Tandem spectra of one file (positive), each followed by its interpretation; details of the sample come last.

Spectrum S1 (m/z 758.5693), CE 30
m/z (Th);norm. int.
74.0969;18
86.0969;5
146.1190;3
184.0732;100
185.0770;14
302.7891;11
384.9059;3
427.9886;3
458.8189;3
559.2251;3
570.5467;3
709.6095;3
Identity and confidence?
[M+H]+ of PC 34:2, C42H80NO8P (rule-based lipid annotation). Retention 10.9 min.
Peak formulas, by exact mass: 184.0732 = C5H15NO4P+; 86.0969 = C5H12N+; 74.0969 = C4H12N+

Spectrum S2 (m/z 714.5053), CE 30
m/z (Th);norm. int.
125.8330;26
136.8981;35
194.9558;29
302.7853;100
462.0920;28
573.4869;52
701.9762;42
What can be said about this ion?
PE 34:3, C39H72NO8P, [M+H]+; phosphatidylethanolamine by its class-specific fragments. Retention 10.9 min.
Peak formulas, by exact mass: 194.9558 = C3H2NO7P+•

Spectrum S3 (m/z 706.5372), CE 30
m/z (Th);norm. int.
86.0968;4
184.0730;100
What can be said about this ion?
Lipid PC 30:0 (C38H76NO8P, [M+H]+); chains and positions are not fixed. Confidence 0.93. Retention 11.0 min.
Peak formulas, by exact mass: 184.0730 = C5H15NO4P+; 86.0968 = C5H12N+

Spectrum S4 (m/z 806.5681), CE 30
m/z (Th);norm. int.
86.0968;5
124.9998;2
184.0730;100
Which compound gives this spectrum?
Lipid PC 38:6 (C46H80NO8P, [M+H]+); chains and positions are not fixed. Confidence 0.97. Retention 11.0 min.
Peak formulas, by exact mass: 184.0730 = C5H15NO4P+; 86.0968 = C5H12N+

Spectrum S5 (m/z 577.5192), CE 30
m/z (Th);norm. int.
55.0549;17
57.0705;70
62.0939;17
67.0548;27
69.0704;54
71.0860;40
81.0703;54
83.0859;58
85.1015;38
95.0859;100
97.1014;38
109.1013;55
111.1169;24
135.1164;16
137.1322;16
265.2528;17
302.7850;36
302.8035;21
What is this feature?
The ion is C37H69O4+. Confidence 1.00. Retention 11.0 min.
Peak formulas, by exact mass: 265.2528 = C18H33O+; 137.1322 = C10H17+; 135.1164 = C10H15+; 111.1169 = C8H15+; 109.1013 = C8H13+; 97.1014 = C7H13+; 95.0859 = C7H11+; 85.1015 = C6H13+; 83.0859 = C6H11+; 81.0703 = C6H9+; 71.0860 = C5H11+; 69.0704 = C5H9+; 67.0548 = C5H7+; 57.0705 = C4H9+; 55.0549 = C4H7+

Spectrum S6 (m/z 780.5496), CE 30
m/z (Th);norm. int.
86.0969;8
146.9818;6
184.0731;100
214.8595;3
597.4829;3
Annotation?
Likely formula C44H78NO8P ([M+H]+, ion C44H79NO8P+). Confidence 0.99. Retention 11.0 min.
Peak formulas, by exact mass: 184.0731 = C5H15NO4P+; 86.0969 = C5H12N+

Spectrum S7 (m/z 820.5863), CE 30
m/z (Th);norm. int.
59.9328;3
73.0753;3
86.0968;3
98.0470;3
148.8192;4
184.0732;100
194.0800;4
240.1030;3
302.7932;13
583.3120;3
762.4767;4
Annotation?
Level 4: C47H83NO8P+. Retention 10.9 min.
Peak formulas, by exact mass: 184.0732 = C5H15NO4P+

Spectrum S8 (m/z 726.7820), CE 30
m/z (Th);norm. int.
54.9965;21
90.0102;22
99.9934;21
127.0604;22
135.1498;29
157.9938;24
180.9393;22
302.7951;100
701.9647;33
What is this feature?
Not annotated. Retention 11.0 min.

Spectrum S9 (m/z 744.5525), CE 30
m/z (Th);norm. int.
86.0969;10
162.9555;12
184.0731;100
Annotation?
The ion is C41H79NO8P+. Confidence 1.00. Retention 10.9 min.
Peak formulas, by exact mass: 184.0731 = C5H15NO4P+; 86.0969 = C5H12N+

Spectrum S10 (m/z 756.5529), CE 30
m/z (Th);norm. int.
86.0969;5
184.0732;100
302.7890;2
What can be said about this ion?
[M+H]+ of PC 34:3, C42H78NO8P (rule-based lipid annotation). Retention 10.8 min.
Peak formulas, by exact mass: 184.0732 = C5H15NO4P+; 86.0969 = C5H12N+

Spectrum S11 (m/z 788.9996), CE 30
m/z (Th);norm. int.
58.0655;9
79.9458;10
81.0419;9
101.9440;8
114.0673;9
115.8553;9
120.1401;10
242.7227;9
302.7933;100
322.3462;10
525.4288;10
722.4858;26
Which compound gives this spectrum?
No annotation. Retention 11.0 min.

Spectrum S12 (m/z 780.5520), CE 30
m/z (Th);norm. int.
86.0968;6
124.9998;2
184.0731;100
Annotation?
Likely formula C44H78NO8P ([M+H]+, ion C44H79NO8P+). Confidence 1.00. Retention 10.8 min.
Peak formulas, by exact mass: 184.0731 = C5H15NO4P+; 86.0968 = C5H12N+

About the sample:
Instrument: Thermo Q Exactive HF-X Orbitrap
Run type: pooled QC
Method: data-dependent MS2, positive mode
Sample: material: Hep3B Cells; chromatography: Reversed phase; Thermo Accucore C30 (150 x 2.1mm,2.6um)
Study: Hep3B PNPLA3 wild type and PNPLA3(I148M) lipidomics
